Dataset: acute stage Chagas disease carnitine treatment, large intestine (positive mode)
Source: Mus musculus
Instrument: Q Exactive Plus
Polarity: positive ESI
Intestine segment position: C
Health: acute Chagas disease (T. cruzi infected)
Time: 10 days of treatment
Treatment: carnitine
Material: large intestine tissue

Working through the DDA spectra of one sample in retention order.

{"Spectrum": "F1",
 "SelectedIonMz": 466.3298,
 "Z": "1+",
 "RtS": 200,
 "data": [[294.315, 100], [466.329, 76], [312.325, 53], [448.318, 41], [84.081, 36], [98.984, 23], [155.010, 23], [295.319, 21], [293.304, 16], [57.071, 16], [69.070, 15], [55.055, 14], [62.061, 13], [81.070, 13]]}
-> Ion C23H49NO6P+, likely [M+H]+ of C23H48NO6P; structure open. Likely class: Glycerophospholipids. Estimated probability 0.93.
Fragment ions: 466.329 precursor; 448.318 C23H47NO5P+ (loss of H2O); 312.325 C20H42NO+; 294.315 C20H40N+; 155.010 C3H8O5P+; 98.984 H4O4P+; 84.081 C5H10N+; 81.070 C6H9+; 69.070 C5H9+; 62.061 C2H8NO+; 57.071 C4H9+; 55.055 C4H7+

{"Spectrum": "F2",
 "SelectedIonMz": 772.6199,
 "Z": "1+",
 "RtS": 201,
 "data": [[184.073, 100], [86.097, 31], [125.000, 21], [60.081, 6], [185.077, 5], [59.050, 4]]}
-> ether phosphatidylcholine; PC O-36:2; C44H86NO7P; [M+H]+.
Fragment ions: 184.073 C5H15NO4P+; 125.000 C2H6O4P+; 86.097 C5H12N+; 60.081 C3H10N+; 59.050 C3H7O+

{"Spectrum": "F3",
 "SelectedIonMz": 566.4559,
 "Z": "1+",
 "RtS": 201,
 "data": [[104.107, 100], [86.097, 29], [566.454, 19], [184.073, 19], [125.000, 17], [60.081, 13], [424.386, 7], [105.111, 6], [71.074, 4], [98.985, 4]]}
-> Ion C30H65NO6P+, likely [M+H]+ of C30H64NO6P; structure open. Likely class: Glycerophospholipids. Estimated probability 0.93.
Fragment ions: 566.454 precursor; 184.073 C5H15NO4P+; 125.000 C2H6O4P+; 104.107 C5H14NO+; 98.985 H4O4P+; 86.097 C5H12N+; 60.081 C3H10N+

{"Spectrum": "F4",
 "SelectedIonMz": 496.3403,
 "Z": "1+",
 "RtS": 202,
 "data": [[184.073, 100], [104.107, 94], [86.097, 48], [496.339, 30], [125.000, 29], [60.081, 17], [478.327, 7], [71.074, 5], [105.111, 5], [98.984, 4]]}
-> [M+H]+ of LPC 16:0, C24H50NO7P (rule-based lipid annotation).
Fragment ions: 496.339 precursor; 184.073 C5H15NO4P+; 125.000 C2H6O4P+; 104.107 C5H14NO+; 98.984 H4O4P+; 86.097 C5H12N+; 60.081 C3H10N+

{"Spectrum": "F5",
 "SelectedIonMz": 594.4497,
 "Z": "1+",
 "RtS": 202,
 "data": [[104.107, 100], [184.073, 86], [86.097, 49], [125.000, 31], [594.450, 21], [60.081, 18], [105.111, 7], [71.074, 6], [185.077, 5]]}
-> Level 3: LPC 23:0 | C31H64NO7P | [M+H]+.
Fragment ions: 594.450 precursor; 184.073 C5H15NO4P+; 125.000 C2H6O4P+; 104.107 C5H14NO+; 86.097 C5H12N+; 60.081 C3H10N+

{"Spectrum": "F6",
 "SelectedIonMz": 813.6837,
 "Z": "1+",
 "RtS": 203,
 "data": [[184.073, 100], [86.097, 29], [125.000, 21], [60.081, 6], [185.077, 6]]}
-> sphingomyelin; SM 42:2;O2; C47H93N2O6P; [M+H]+. Only the total of carbons and double bonds is known.
Fragment ions: 184.073 C5H15NO4P+; 125.000 C2H6O4P+; 86.097 C5H12N+; 60.081 C3H10N+

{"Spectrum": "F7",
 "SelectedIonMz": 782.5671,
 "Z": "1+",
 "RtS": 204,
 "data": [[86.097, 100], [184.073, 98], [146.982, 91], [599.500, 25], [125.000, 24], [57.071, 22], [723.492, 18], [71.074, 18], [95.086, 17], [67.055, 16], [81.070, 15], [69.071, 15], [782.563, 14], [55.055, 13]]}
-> The ion is C42H82NNaO8P+. Likely class: Glycerophospholipids. Estimated probability 0.95.
Fragment ions: 782.563 precursor; 723.492 C39H73NaO8P+ (loss of C3H9N); 146.982 C2H5NaO4P+; 95.086 C7H11+; 86.097 C5H12N+; 81.070 C6H9+; 69.071 C5H9+; 67.055 C5H7+; 57.071 C4H9+; 55.055 C4H7+

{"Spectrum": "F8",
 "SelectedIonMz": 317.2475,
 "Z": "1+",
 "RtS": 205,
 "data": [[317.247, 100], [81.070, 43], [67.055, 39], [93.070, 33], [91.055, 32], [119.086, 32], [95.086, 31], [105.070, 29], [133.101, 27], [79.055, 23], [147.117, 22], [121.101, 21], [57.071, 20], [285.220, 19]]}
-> The ion is C21H33O2+. Estimated probability 1.00.
Fragment ions: 317.247 precursor; 147.117 C11H15+; 133.101 C10H13+; 121.101 C9H13+; 119.086 C9H11+; 105.070 C8H9+; 95.086 C7H11+; 93.070 C7H9+; 91.055 C7H7+; 81.070 C6H9+; 79.055 C6H7+; 67.055 C5H7+; 57.071 C4H9+

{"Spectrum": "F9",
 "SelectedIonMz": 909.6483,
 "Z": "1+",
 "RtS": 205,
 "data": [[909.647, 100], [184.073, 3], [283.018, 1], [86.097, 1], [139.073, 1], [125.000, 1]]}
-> Unknown.

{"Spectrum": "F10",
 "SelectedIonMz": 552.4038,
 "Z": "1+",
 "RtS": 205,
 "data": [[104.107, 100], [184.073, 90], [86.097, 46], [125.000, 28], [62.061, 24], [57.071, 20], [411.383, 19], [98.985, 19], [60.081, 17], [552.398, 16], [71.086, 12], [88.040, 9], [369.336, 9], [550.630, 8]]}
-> The ion is C28H59NO7P+. Likely class: Glycerophospholipids. Estimated probability 1.00.
Fragment ions: 552.398 precursor; 411.383 C26H51O3+; 369.336 C23H45O3+; 184.073 C5H15NO4P+; 125.000 C2H6O4P+; 104.107 C5H14NO+; 98.985 H4O4P+; 88.040 C3H6NO2+; 86.097 C5H12N+; 71.086 C5H11+; 62.061 C2H8NO+; 60.081 C3H10N+; 57.071 C4H9+

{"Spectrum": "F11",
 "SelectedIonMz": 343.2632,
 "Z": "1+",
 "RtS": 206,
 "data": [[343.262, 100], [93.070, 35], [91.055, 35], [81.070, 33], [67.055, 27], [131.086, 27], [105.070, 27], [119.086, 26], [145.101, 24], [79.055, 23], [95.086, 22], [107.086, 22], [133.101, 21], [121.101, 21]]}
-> The ion is C23H35O2+. Likely class: Fatty Acyls. Estimated probability 1.00.
Fragment ions: 343.262 precursor; 145.101 C11H13+; 133.101 C10H13+; 131.086 C10H11+; 121.101 C9H13+; 119.086 C9H11+; 107.086 C8H11+; 105.070 C8H9+; 95.086 C7H11+; 93.070 C7H9+; 91.055 C7H7+; 81.070 C6H9+; 79.055 C6H7+; 67.055 C5H7+

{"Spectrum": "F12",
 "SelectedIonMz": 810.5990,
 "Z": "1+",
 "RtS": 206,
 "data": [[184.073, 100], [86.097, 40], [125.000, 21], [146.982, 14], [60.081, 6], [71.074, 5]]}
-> Ion C46H85NO8P+, likely [M+H]+ of C46H84NO8P; structure open. Likely class: Glycerophospholipids. Estimated probability 0.94.
Fragment ions: 184.073 C5H15NO4P+; 125.000 C2H6O4P+; 86.097 C5H12N+; 60.081 C3H10N+
